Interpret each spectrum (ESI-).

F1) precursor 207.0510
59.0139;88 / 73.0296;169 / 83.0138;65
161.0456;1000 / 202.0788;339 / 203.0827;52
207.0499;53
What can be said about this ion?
The ion is C7H11O7-.
Peak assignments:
  59.0139 C2H3O2-
  73.0296 C3H5O2-
  83.0138 C4H3O2-
  161.0456 C6H9O5- (loss of CH2O2)
  207.0499 C7H11O7- (precursor)

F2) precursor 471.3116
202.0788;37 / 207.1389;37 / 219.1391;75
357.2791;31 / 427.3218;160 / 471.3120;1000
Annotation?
Likely formula C29H44O5 ([M-H]-, ion C29H43O5-).
Peak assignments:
  207.1389 C13H19O2-
  219.1391 C14H19O2-
  357.2791 C24H37O2-
  427.3218 C28H43O3- (loss of CO2)
  471.3120 C29H43O5- (precursor)
Structure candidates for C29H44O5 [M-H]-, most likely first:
  Camphoratin B, C=C(CCC(C)C1CCC2C3=C(C(=O)CC21C)C1(C)CCC(O)C(C)C1CC3O)C(C)C(=O)O, p=15%
  C=C(C)C1CCC2(C(=O)O)CCC3(C)C(CCC4C5(C)C(O)OC(=O)C(C)(C)C5CCC43C)C12, p=8%
  CC(=O)C1CCC2(C(=O)O)CCC3(C)C(CCC4C5(C)CCC(=O)C(C)(C)C5C(O)CC43C)C12, p=3%
  something else, p=74%

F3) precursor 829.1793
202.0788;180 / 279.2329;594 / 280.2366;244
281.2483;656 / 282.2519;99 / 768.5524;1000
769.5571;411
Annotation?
No confident match or formula.

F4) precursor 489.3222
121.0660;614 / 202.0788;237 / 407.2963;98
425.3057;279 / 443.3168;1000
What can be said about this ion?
The ion is C29H45O6-. Class: Prenol lipids.
Peak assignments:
  121.0660 C8H9O-
  407.2963 C28H39O2- (loss of CH6O4)
  425.3057 C28H41O3- (loss of CH2O2 + H2O)
  443.3168 C28H43O4- (loss of CH2O2)

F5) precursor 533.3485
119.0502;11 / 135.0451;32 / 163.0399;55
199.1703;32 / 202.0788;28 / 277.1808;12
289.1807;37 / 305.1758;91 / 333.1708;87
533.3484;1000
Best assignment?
Likely formula C31H50O7 ([M-H]-, ion C31H49O7-).
Peak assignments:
  119.0502 C8H7O-
  135.0451 C8H7O2-
  163.0399 C9H7O3-
  199.1703 C12H23O2-
  277.1808 C17H25O3-
  289.1807 C18H25O3-
  305.1758 C18H25O4-
  333.1708 C19H25O5-
  533.3484 C31H49O7- (precursor)

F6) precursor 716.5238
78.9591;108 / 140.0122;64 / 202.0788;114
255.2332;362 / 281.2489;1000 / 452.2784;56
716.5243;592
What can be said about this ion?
Level 3: PE 16:0_18:1 | C39H76NO8P | [M-H]-. Double-bond positions are not determined.
Peak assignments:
  78.9591 O3P-
  140.0122 C2H7NO4P-
  255.2332 C16H31O2-
  281.2489 C18H33O2-
  452.2784 C21H43NO7P-
  716.5243 C39H75NO8P- (precursor)

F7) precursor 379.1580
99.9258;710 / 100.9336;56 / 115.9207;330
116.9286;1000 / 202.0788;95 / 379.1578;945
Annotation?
Unknown.

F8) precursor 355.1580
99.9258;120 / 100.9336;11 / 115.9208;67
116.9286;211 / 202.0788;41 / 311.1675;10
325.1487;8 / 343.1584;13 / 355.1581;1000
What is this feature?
No annotation.

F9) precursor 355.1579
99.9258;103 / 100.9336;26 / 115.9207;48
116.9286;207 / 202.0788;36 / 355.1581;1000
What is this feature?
No confident match or formula.

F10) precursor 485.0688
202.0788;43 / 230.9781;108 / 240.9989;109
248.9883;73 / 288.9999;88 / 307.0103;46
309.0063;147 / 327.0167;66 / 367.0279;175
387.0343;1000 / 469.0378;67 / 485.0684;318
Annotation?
Unassigned.

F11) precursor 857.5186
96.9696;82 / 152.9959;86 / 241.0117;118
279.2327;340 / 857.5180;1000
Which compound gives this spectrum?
Likely formula C45H79O13P ([M-H]-, ion C45H78O13P-). Class: Glycerophospholipids.
Peak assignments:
  96.9696 H2O4P-
  152.9959 C3H6O5P-
  241.0117 C6H10O8P-
  279.2327 C18H31O2-
  857.5180 C45H78O13P- (precursor)

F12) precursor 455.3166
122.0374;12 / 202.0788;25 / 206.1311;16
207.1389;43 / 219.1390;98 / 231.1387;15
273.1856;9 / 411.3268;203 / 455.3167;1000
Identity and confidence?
Likely formula C29H44O4 ([M-H]-, ion C29H43O4-). Class: Prenol lipids.
Peak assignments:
  207.1389 C13H19O2-
  219.1390 C14H19O2-
  231.1387 C15H19O2-
  273.1856 C18H25O2-
  411.3268 C28H43O2- (loss of CO2)
  455.3167 C29H43O4- (precursor)
Structure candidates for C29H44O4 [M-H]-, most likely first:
  CCCCCCCc1cc(O)c(CC=C(C)CCC=C(C)CCC=C(C)C)c(O)c1C(=O)O, p=47%
  something else, p=53%

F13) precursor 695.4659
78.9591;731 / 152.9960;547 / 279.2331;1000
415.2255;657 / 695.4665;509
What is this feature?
The ion is C39H68O8P-. Class: Glycerophospholipids.
Peak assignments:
  78.9591 O3P-
  152.9960 C3H6O5P-
  279.2331 C18H31O2-
  415.2255 C21H36O6P-
  695.4665 C39H68O8P- (precursor)

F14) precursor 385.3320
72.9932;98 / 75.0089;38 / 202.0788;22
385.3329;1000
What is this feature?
Likely formula C23H46O4 ([M-H]-, ion C23H45O4-). Class: Fatty Acyls.
Peak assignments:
  72.9932 C2HO3-
  75.0089 C2H3O3-
  385.3329 C23H45O4- (precursor)
Structure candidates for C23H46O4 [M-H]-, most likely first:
  CCCCCCCCCCCCCCCCCCCCC(O)C(O)C(=O)O (in silico), p=6%
  CC(C)CCCC(C)CCCC(C)CCCC(C)CCC(O)C(O)C(=O)O (in silico), p=5%
  something else, p=89%

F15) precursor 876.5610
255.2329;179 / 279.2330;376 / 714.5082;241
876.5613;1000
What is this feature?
Likely formula C45H84NO13P ([M-H]-, ion C45H83NO13P-). Class: Glycerophospholipids.
Peak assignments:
  255.2329 C16H31O2-
  279.2330 C18H31O2-
  714.5082 C39H73NO8P-
  876.5613 C45H83NO13P- (precursor)
Structure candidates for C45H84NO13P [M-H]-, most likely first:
  CCCCCC=CCC=CCCCCCCCC(=O)OC(COC(=O)CCCCCCCCCCCCCCC)COP(=O)(O)OCCNCC1(O)OCC(O)C(O)C1O, p=46%
  CCCCCC=CCC=CCCCCCCCC(=O)OC(COC(=O)CCCCCCCCCCCCCCC)COP(=O)(O)OCCNC1OC(CO)C(O)C(O)C1O, p=8%
  something else, p=46%

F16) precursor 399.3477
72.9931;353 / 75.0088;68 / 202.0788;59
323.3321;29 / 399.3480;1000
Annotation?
The ion is C24H47O4-. Class: Fatty Acyls.
Peak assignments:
  72.9931 C2HO3-
  75.0088 C2H3O3-
  323.3321 C22H43O- (loss of C2H4O3)
  399.3480 C24H47O4- (precursor)

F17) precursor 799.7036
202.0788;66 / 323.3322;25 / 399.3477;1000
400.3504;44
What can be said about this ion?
The ion is C48H95O8-. Class: Fatty Acyls. Another ion of the same compound would help confirm this.
Peak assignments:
  399.3477 C24H47O4-

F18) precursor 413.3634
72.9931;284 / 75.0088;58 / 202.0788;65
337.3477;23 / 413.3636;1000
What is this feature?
The ion is C25H49O4-.
Peak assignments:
  72.9931 C2HO3-
  75.0088 C2H3O3-
  337.3477 C23H45O- (loss of C2H4O3)
  413.3636 C25H49O4- (precursor)
